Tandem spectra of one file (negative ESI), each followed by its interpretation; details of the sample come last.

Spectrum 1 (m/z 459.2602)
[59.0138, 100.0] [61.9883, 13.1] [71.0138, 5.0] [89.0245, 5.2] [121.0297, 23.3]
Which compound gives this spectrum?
Ion formula C23H39O9-; adduct and structure open. Estimated probability 0.93. Collision energy 27.5.
Peak assignments: 59.0138 C2H3O2- | 71.0138 C3H3O2- | 89.0245 C3H5O3- | 121.0297 C7H5O2-

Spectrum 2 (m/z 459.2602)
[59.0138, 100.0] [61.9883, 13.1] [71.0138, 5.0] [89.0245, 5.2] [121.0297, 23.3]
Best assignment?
Ion formula C23H39O9-; adduct and structure open. Estimated probability 0.93. Collision energy 27.5.
Peak assignments: 59.0138 C2H3O2- | 71.0138 C3H3O2- | 89.0245 C3H5O3- | 121.0297 C7H5O2-

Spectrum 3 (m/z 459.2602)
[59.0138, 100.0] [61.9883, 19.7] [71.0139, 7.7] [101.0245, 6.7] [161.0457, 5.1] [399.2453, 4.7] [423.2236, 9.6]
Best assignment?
Ion formula C23H39O9-; adduct and structure open. Estimated probability 0.93. Collision energy 27.5.
Peak assignments: 59.0138 C2H3O2- | 71.0139 C3H3O2- | 101.0245 C4H5O3- | 161.0457 C6H9O5-

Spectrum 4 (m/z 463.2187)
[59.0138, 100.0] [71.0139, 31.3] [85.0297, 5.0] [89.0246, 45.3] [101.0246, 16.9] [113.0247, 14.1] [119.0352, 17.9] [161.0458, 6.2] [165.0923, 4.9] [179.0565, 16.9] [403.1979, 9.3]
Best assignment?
Ion formula C21H35O11-; adduct and structure open. Likely class: Prenol lipids. Estimated probability 0.99. Collision energy 27.5.
Peak assignments: 59.0138 C2H3O2- | 71.0139 C3H3O2- | 85.0297 C4H5O2- | 89.0246 C3H5O3- | 101.0246 C4H5O3- | 113.0247 C5H5O3- | 119.0352 C4H7O4- | 161.0458 C6H9O5- | 165.0923 C10H13O2- | 179.0565 C6H11O6- | 403.1979 C19H31O9- (C2H4O2 lost)

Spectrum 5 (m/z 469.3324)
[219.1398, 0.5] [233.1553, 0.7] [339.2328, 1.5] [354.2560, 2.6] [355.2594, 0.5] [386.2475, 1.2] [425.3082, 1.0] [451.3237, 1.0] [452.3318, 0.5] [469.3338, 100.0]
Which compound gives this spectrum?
Ion formula C30H45O4-; adduct and structure open. Estimated probability 1.00. Collision energy 27.5.
Peak assignments: 219.1398 C14H19O2- | 233.1553 C15H21O2- | 339.2328 C23H31O2- | 354.2560 C24H34O2-• | 386.2475 C24H34O4-• | 451.3237 C30H43O3- (H2O lost) | 469.3338 precursor

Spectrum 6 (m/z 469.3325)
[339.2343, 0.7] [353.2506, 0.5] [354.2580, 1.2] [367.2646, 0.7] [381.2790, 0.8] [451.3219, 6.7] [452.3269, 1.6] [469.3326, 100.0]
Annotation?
Ion formula C30H45O4-; adduct and structure open. Estimated probability 0.99. Collision energy 27.5.
Peak assignments: 339.2343 C23H31O2- | 354.2580 C24H34O2-• | 367.2646 C25H35O2- | 451.3219 C30H43O3- (H2O lost) | 469.3326 precursor

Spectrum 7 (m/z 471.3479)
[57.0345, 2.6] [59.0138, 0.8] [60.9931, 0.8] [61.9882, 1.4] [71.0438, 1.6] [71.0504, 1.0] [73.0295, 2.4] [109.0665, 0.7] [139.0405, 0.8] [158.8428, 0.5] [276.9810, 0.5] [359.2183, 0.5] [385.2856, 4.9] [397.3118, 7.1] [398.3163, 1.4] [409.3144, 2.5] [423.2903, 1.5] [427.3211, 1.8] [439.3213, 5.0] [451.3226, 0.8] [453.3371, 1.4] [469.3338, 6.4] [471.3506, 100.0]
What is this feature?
Ion formula C30H47O4-; adduct and structure open. Likely class: Prenol lipids. Estimated probability 0.99. Collision energy 27.5.
Peak assignments: 57.0345 C3H5O- | 59.0138 C2H3O2- | 60.9931 CHO3- | 71.0504 C4H7O- | 73.0295 C3H5O2- | 109.0665 C7H9O- | 139.0405 C7H7O3- | 397.3118 C27H41O2- (C3H6O2 lost) | 423.2903 C28H39O3- (C2H8O lost) | 427.3211 C28H43O3- (C2H4O lost) | 439.3213 C29H43O3- (CH4O lost) | 453.3371 C30H45O3- (H2O lost) | 471.3506 precursor

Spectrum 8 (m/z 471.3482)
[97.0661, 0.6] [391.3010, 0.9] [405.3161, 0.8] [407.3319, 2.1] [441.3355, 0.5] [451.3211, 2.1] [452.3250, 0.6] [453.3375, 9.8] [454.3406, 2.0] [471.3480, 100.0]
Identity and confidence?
Ion formula C30H47O4-; adduct and structure open. Likely class: Prenol lipids. Estimated probability 1.00. Collision energy 27.5.
Peak assignments: 97.0661 C6H9O- | 391.3010 C28H39O- (C2H8O3 lost) | 405.3161 C29H41O- (CH6O3 lost) | 407.3319 C29H43O- (CH2O2 + H2O lost) | 453.3375 C30H45O3- (H2O lost) | 471.3480 precursor

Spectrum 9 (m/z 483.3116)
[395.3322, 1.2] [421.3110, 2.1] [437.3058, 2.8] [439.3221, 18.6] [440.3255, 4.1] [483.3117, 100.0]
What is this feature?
Ion formula C30H43O5-; adduct and structure open. Estimated probability 1.00. Collision energy 27.5.
Peak assignments: 395.3322 C28H43O- (C2O4 lost) | 421.3110 C29H41O2- (CH2O3 lost) | 437.3058 C29H41O3- (CH2O2 lost) | 439.3221 C29H43O3- (CO2 lost) | 483.3117 precursor

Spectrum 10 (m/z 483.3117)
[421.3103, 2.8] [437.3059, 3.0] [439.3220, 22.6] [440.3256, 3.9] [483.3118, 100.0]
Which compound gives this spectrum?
Ion formula C30H43O5-; adduct and structure open. Estimated probability 1.00. Collision energy 27.5.
Peak assignments: 437.3059 C29H41O3- (CH2O2 lost) | 439.3220 C29H43O3- (CO2 lost) | 483.3118 precursor

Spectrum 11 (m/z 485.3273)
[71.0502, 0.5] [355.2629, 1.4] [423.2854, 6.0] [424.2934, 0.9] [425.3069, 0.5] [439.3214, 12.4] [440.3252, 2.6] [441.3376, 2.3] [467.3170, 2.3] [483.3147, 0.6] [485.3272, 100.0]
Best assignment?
Ion formula C30H45O5-; adduct and structure open. Estimated probability 1.00. Collision energy 27.5.
Peak assignments: 71.0502 C4H7O- | 425.3069 C28H41O3- (C2H4O2 lost) | 439.3214 C29H43O3- (CH2O2 lost) | 441.3376 C29H45O3- (CO2 lost) | 467.3170 C30H43O4- (H2O lost) | 485.3272 precursor

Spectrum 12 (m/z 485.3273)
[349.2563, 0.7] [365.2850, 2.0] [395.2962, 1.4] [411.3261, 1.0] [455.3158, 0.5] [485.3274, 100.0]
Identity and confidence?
Ion formula C30H45O5-; adduct and structure open. Estimated probability 0.95. Collision energy 27.5.
Peak assignments: 365.2850 C26H37O- | 395.2962 C27H39O2- (C3H6O3 lost) | 411.3261 C28H43O2- (C2H2O3 lost) | 455.3158 C29H43O4- (CH2O lost) | 485.3274 precursor

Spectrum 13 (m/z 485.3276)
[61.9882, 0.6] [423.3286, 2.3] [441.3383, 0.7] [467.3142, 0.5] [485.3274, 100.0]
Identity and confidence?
Ion formula C30H45O5-; adduct and structure open. Likely class: Prenol lipids. Estimated probability 0.97. Collision energy 27.5.
Peak assignments: 423.3286 C29H43O2- (CH2O3 lost) | 441.3383 C29H45O3- (CO2 lost) | 485.3274 precursor

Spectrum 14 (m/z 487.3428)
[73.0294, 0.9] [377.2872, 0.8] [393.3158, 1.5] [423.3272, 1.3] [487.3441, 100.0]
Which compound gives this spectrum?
Ion formula C30H47O5-; adduct and structure open. Likely class: Prenol lipids. Estimated probability 1.00. Collision energy 27.5.
Peak assignments: 73.0294 C3H5O2- | 393.3158 C28H41O- (C2H6O4 lost) | 423.3272 C29H43O2- (CH2O2 + H2O lost) | 487.3441 precursor

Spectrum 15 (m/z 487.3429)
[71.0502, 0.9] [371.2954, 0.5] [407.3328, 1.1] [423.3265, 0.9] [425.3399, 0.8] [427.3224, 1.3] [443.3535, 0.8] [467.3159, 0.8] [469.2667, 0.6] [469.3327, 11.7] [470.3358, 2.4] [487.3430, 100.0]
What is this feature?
Ion formula C30H47O5-; adduct and structure open. Likely class: Prenol lipids. Estimated probability 1.00. Collision energy 27.5.
Peak assignments: 71.0502 C4H7O- | 371.2954 C25H39O2- | 407.3328 C29H43O- (CH4O4 lost) | 423.3265 C29H43O2- (CH2O2 + H2O lost) | 427.3224 C28H43O3- (C2H4O2 lost) | 443.3535 C29H47O3- (CO2 lost) | 469.3327 C30H45O4- (H2O lost) | 487.3430 precursor

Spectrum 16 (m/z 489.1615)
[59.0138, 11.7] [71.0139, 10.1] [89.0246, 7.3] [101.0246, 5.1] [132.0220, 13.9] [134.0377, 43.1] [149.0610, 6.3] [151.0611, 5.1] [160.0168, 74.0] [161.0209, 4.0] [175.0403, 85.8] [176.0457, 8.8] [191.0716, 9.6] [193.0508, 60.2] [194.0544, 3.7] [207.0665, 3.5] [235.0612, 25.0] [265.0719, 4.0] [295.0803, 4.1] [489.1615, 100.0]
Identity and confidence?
Ion C21H29O13-, likely [M-H]- of C21H30O13; structure open. Likely class: Fatty Acyls. Estimated probability 1.00. Collision energy 27.5.
Structure candidates for C21H30O13 [M-H]-, most likely first: COc1cc(C=CC(=O)OCC2OC(OCC(O)C(O)C(O)CO)C(O)C(O)C2O)ccc1O (in silico) (0.11) | not listed (0.89)
Peak assignments: 59.0138 C2H3O2- | 71.0139 C3H3O2- | 89.0246 C3H5O3- | 101.0246 C4H5O3- | 134.0377 C8H6O2-• | 149.0610 C9H9O2- | 151.0611 C5H11O5- | 175.0403 C10H7O3- | 191.0716 C11H11O3- | 193.0508 C10H9O4- | 207.0665 C11H11O4- | 235.0612 C12H11O5- | 265.0719 C13H13O6- | 489.1615 precursor

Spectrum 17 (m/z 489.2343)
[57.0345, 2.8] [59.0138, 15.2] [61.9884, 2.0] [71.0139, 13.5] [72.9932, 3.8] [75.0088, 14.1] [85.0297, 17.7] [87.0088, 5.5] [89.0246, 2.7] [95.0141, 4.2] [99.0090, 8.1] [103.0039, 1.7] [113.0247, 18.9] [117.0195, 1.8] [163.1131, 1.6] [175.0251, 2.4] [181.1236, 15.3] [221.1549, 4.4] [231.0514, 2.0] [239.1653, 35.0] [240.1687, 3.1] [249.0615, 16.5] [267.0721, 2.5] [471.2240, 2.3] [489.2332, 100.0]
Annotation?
Ion formula C23H37O11-; adduct and structure open. Estimated probability 0.97. Collision energy 27.5.
Peak assignments: 57.0345 C3H5O- | 59.0138 C2H3O2- | 71.0139 C3H3O2- | 72.9932 C2HO3- | 75.0088 C2H3O3- | 85.0297 C4H5O2- | 87.0088 C3H3O3- | 89.0246 C3H5O3- | 95.0141 C5H3O2- | 99.0090 C4H3O3- | 103.0039 C3H3O4- | 113.0247 C5H5O3- | 117.0195 C4H5O4- | 163.1131 C11H15O- | 175.0251 C6H7O6- | 181.1236 C11H17O2- | 221.1549 C14H21O2- | 231.0514 C9H11O7- | 239.1653 C14H23O3- | 249.0615 C9H13O8- | 267.0721 C9H15O9- | 471.2240 C23H35O10- (H2O lost) | 489.2332 precursor

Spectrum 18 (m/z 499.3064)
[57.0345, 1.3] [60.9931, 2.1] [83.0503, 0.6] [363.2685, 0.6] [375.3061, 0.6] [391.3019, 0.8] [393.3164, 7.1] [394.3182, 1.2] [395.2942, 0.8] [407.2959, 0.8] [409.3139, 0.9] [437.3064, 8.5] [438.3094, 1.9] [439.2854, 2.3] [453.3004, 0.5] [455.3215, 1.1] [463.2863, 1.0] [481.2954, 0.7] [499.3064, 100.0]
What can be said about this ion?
Ion formula C30H43O6-; adduct and structure open. Likely class: Prenol lipids. Estimated probability 1.00. Collision energy 27.5.
Peak assignments: 57.0345 C3H5O- | 60.9931 CHO3- | 83.0503 C5H7O- | 375.3061 C28H39- | 391.3019 C28H39O- | 393.3164 C28H41O- | 407.2959 C28H39O2- (C2H4O4 lost) | 437.3064 C29H41O3- (CH2O3 lost) | 439.2854 C28H39O4- (C2H4O2 lost) | 453.3004 C29H41O4- (CH2O2 lost) | 463.2863 C30H39O4- (2 H2O lost) | 481.2954 C30H41O5- (H2O lost) | 499.3064 precursor

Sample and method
Source given for the study: Ziziphus jujuba
Acquired on: Q Exactive
Dataset: Reference metabolome of Ziziphus jujuba, several tissues, redundant spectra removed
